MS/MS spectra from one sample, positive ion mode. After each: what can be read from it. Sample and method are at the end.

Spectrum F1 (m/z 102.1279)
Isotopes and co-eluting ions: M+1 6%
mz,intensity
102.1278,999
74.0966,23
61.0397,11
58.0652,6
Ion C6H16N+, likely [M+H]+ of C6H15N; structure open. Likely class: Organonitrogen compounds. tR 6.2 min. Collision energy 35.
Fragment ions: m/z 102.1278 precursor | m/z 74.0966 C4H12N+ loss of C2H4 | m/z 58.0652 C3H8N+ loss of C3H8
Candidates for C6H15N [M+H]+, with the chance of each: Triethylamine, CCN(CC)CC, p=53% | something else, p=47%

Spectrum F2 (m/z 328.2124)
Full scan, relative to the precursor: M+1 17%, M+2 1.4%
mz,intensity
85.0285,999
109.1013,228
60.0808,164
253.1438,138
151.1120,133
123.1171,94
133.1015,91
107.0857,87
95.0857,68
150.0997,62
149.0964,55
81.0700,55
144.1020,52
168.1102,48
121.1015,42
[M+H]+ of CAR 10:2;O, C17H29NO5 (rule-based lipid annotation). tR 6.2 min. Collision energy 35.
Fragment ions: m/z 253.1438 C14H21O4+ loss of C3H9NO | m/z 151.1120 C10H15O+ | m/z 149.0964 C10H13O+ | m/z 144.1020 C7H14NO2+ | m/z 133.1015 C10H13+ | m/z 123.1171 C9H15+ | m/z 121.1015 C9H13+ | m/z 109.1013 C8H13+ | m/z 107.0857 C8H11+ | m/z 95.0857 C7H11+ | m/z 85.0285 C4H5O2+ | m/z 81.0700 C6H9+ | m/z 60.0808 C3H10N+

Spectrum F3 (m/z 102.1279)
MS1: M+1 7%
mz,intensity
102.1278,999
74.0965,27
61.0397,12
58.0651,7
Ion C6H16N+, likely [M+H]+ of C6H15N; structure open. Likely class: Organonitrogen compounds. tR 6.2 min. Collision energy 35.
Fragment ions: m/z 102.1278 precursor | m/z 74.0965 C4H12N+ loss of C2H4 | m/z 58.0651 C3H8N+ loss of C3H8
Candidates for C6H15N [M+H]+, with the chance of each: Triethylamine, CCN(CC)CC, p=52% | something else, p=48%

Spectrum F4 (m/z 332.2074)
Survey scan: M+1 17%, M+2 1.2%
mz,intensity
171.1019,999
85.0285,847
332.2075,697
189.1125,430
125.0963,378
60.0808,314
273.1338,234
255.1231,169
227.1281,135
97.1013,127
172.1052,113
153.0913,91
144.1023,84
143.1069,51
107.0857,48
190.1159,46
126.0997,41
Lipid: CAR 9:1;O2 (C16H29NO6, [M+H]+). The places of the oxygens and of any double bond are not determined. tR 6.2 min. Collision energy 35.
Fragment ions: m/z 332.2075 precursor | m/z 273.1338 C13H21O6+ loss of C3H9N | m/z 255.1231 C13H19O5+ loss of C3H11NO | m/z 227.1281 C12H19O4+ | m/z 189.1125 C9H17O4+ | m/z 171.1019 C9H15O3+ | m/z 153.0913 C9H13O2+ | m/z 144.1023 C7H14NO2+ | m/z 143.1069 C8H15O2+ | m/z 125.0963 C8H13O+ | m/z 107.0857 C8H11+ | m/z 97.1013 C7H13+ | m/z 85.0285 C4H5O2+ | m/z 60.0808 C3H10N+

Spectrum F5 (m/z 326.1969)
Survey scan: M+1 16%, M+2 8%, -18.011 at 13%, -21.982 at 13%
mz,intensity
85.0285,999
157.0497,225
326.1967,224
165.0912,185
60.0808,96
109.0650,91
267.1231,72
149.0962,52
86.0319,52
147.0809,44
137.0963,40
[M+H]+ of CAR 10:3;O, C17H27NO5 (rule-based lipid annotation). tR 6.2 min. Collision energy 35.
Fragment ions: m/z 326.1967 precursor | m/z 267.1231 C14H19O5+ loss of C3H9N | m/z 165.0912 C10H13O2+ | m/z 157.0497 C7H9O4+ | m/z 149.0962 C10H13O+ | m/z 147.0809 C10H11O+ | m/z 137.0963 C9H13O+ | m/z 109.0650 C7H9O+ | m/z 85.0285 C4H5O2+ | m/z 60.0808 C3H10N+

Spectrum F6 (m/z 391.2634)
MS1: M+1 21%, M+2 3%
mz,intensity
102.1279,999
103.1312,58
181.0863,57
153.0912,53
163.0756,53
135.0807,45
Formula C19H38N2O4S ([M+H]+), rings plus double bonds: 2. No structure assigned. tR 6.2 min. Collision energy 35.
Fragment ions: m/z 181.0863 C10H13O3+ | m/z 163.0756 C10H11O2+ | m/z 153.0912 C9H13O2+ | m/z 135.0807 C9H11O+ | m/z 102.1279 C6H16N+

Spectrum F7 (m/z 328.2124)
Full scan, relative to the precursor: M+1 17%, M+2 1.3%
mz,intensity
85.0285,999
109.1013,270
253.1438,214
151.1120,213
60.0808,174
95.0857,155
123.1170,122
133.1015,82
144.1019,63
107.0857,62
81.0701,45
CAR 10:2;O, C17H29NO5, [M+H]+; acylcarnitine by its class-specific fragments. tR 6.2 min. Collision energy 35.
Fragment ions: m/z 253.1438 C14H21O4+ loss of C3H9NO | m/z 151.1120 C10H15O+ | m/z 144.1019 C7H14NO2+ | m/z 133.1015 C10H13+ | m/z 123.1170 C9H15+ | m/z 109.1013 C8H13+ | m/z 107.0857 C8H11+ | m/z 95.0857 C7H11+ | m/z 85.0285 C4H5O2+ | m/z 81.0701 C6H9+ | m/z 60.0808 C3H10N+

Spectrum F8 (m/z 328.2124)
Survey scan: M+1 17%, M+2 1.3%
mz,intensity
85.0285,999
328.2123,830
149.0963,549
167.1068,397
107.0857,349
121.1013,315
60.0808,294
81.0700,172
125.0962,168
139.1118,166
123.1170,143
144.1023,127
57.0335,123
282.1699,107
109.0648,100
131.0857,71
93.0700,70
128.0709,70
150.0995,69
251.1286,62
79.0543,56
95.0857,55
acylcarnitine; CAR 10:2;O; C17H29NO5; [M+H]+. The places of the oxygens and of any double bond are not determined. tR 6.2 min. Collision energy 35.
Fragment ions: m/z 328.2123 precursor | m/z 282.1699 C15H24NO4+ loss of C2H6O | m/z 251.1286 C14H19O4+ loss of C3H11NO | m/z 167.1068 C10H15O2+ | m/z 149.0963 C10H13O+ | m/z 144.1023 C7H14NO2+ | m/z 139.1118 C9H15O+ | m/z 131.0857 C10H11+ | m/z 128.0709 C6H10NO2+ | m/z 125.0962 C8H13O+ | m/z 123.1170 C9H15+ | m/z 121.1013 C9H13+ | m/z 109.0648 C7H9O+ | m/z 107.0857 C8H11+ | m/z 95.0857 C7H11+ | m/z 93.0700 C7H9+ | m/z 85.0285 C4H5O2+ | m/z 81.0700 C6H9+ | m/z 79.0543 C6H7+ | m/z 60.0808 C3H10N+ | m/z 57.0335 C3H5O+

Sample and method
Instrument: Thermo Orbitrap Exploris 480
Sample metadata: run type: pooled QC; chromatography: Reversed phase; ACQUITY UPLC HSS C18 (100 x 2.1mm,1.8um); sample source: Solvent Mixture; material: Urine
Project: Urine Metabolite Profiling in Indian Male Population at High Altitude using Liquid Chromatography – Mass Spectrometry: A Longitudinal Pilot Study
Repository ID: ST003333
